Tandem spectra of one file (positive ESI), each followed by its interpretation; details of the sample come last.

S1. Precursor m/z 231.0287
strong (>30%): 231.0287 [C12H7O5+ precursor] 175.0389 [C10H7O3+ (C2O2 lost)]
medium (5-30%): 147.0440 [C9H7O2+ (C3O3 lost)] 103.0546 203.0337 [C11H7O4+ (CO lost)]
weak (<5%): 91.0547 129.0339 157.0282 119.0494 157.0399 131.0491 [C9H7O+ (C3O4 lost)] 176.0427
Call: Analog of Bergaptol (O=c1ccc2c(O)c3ccoc3cc2o1); mass difference +27.9949, +CO. 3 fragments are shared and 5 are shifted. That gives C12H6O5 ([M+H]+). Treat the relationship as a lead only. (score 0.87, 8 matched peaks). Energy setting: 27.5.

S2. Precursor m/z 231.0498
strong (>30%): 69.0342 [C4H5O+] 81.0341 [C5H5O+] 97.0288 [C5H5O2+] 85.0290 [C4H5O2+]
medium (5-30%): 127.0390 [C6H7O3+] 87.0082 [C3H3O3+] 109.0287 [C6H5O2+] 99.0446 [C5H7O2+] 53.0393 [C4H5+] 175.0391 175.0752 88.0761 147.0441
weak (<5%): 231.0498 [C9H11O7+ precursor] 105.0185 [C3H5O4+] 105.0701 55.0186 71.0498 133.1012 143.0854 91.0549 103.0544
Call: Ion formula C9H11O7+; adduct and structure open. Confidence 0.99. Energy setting: 27.5.
Candidates, with the chance of each: O=C(O)CC(=O)OCC1OC(O)C(O)C(O)C1O as [M+H-2H2O]+, p=44% | O=C1CC(=O)OC2C(O)C(O)OC(CO1)C2O as [M+H-H2O]+, p=5% | not listed, p=51%

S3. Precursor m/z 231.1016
strong (>30%): 213.0909 [C14H13O2+ (H2O lost)] 157.1012 [C12H13+ (C2H2O3 lost)] 195.0804 [C14H11O+ (2 H2O lost)] 185.0961 [C13H13O+ (CH2O2 lost)] 69.0343 [C4H5O+] 129.0700 [C10H9+] 167.0855 [C13H11+ (CH2O2 + H2O lost)] 231.1023 [C14H15O3+ precursor]
medium (5-30%): 85.0290 [C4H5O2+] 142.0778 [C11H10+•] 81.0341 [C5H5O+] 143.0855 [C11H11+ (C3H4O3 lost)] 97.0289 [C5H5O2+] 175.0753 [C11H11O2+ (C3H4O lost)] 161.0597 [C10H9O2+ (C4H6O lost)] 213.1249 128.0619 [C10H8+•] 203.1064 [C13H15O2+ (CO lost)] 105.0702 [C8H9+] 185.1321 145.1011 [C11H13+ (C3H2O3 lost)] 157.0651 [C11H9O+ (C3H6O2 lost)]
Call: Ion formula C14H15O3+; adduct and structure open. Confidence 1.00. Energy setting: 27.5.

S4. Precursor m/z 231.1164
strong (>30%): 216.0932 [C17H12+•] 231.1166 [C18H15+ precursor]
medium (5-30%): 215.0854 [C17H11+ (CH4 lost)]
weak (<5%): 217.0964
Call: Ion formula C18H15+; adduct and structure open. Confidence 0.90. Energy setting: 27.5.

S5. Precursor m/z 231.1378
strong (>30%): 231.1377 [C15H19O2+ precursor] 175.0752 [C11H11O2+ (C4H8 lost)]
medium (5-30%): 213.1271 [C15H17O+ (H2O lost)] 69.0342 [C4H5O+] 143.0855 [C11H11+ (C4H8O2 lost)] 157.0647 [C11H9O+ (C4H10O lost)] 145.0646 [C10H9O+ (C5H10O lost)] 129.0699 [C10H9+] 185.1323 [C14H17+ (CH2O2 lost)] 173.0960 [C12H13O+ (C3H6O lost)] 157.1012 [C12H13+ (C3H6O2 lost)] 145.1009 [C11H13+ (C4H6O2 lost)] 105.0701 [C8H9+] 81.0341 [C5H5O+] 119.0857 [C9H11+] 97.0289 [C5H5O2+] 147.0803 [C10H11O+ (C5H8O lost)] 91.0546 [C7H7+] 85.0289 [C4H5O2+] 128.0620 [C10H8+•] 127.0389 131.0854 [C10H11+]
Call: Ion formula C15H19O2+; adduct and structure open. Confidence 1.00. Energy setting: 27.5.

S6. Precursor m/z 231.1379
strong (>30%): 231.1378 [C15H19O2+ precursor] 175.0753 [C11H11O2+ (C4H8 lost)]
medium (5-30%): 157.0648 [C11H9O+ (C4H10O lost)] 213.1273 [C15H17O+ (H2O lost)] 129.0699 [C10H9+]
weak (<5%): 69.0342 [C4H5O+] 147.0803 [C10H11O+ (C5H8O lost)] 171.0804 [C12H11O+ (C3H8O lost)] 143.0857 [C11H11+ (C4H8O2 lost)] 185.1321 [C14H17+ (CH2O2 lost)] 119.0857 198.1039 81.0341 128.0621 157.1009 185.0960 85.0289 91.0548 97.0289
Call: Ion formula C15H19O2+; adduct and structure open. Confidence 1.00. Energy setting: 27.5.

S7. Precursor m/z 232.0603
strong (>30%): 204.0654 [C11H10NO3+ (CO lost)] 232.0602 [C12H10NO4+ precursor]
medium (5-30%): 161.0596 [C10H9O2+ (C2HNO2 lost)] 187.0377 173.0232 129.0336 [C9H5O+]
weak (<5%): 103.0546 [C8H7+] 159.0441 [C10H7O2+ (C2H3NO2 lost)] 115.0544 189.0415 146.0358 205.0676 186.0547 177.0543
Call: C12H10NO4+; most likely C12H9NO4 as [M+H]+. No structure assigned. Confidence 0.79. Energy setting: 27.5.
Candidates for C12H9NO4 [M+H]+, with the chance of each: 4-methoxy-5-phenylpyridine-2,3,6-trione, COC1=C(c2ccccc2)C(=O)NC(=O)C1=O, p=17% | methyl 4-(2,5-dioxopyrrol-3-yl)benzoate, COC(=O)c1ccc(C2=CC(=O)NC2=O)cc1, p=13% | not listed, p=70%

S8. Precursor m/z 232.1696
strong (>30%): 174.1277 [C12H16N+ (C3H6O lost)]
medium (5-30%): 232.1693 [C15H22NO+ precursor] 132.0808 [C9H10N+]
weak (<5%): 159.1040 118.0656 158.0961 145.0884 175.1313
Call: C15H22NO+; most likely C15H21NO as [M+H]+. No structure assigned. Confidence 0.89. Energy setting: 27.5.
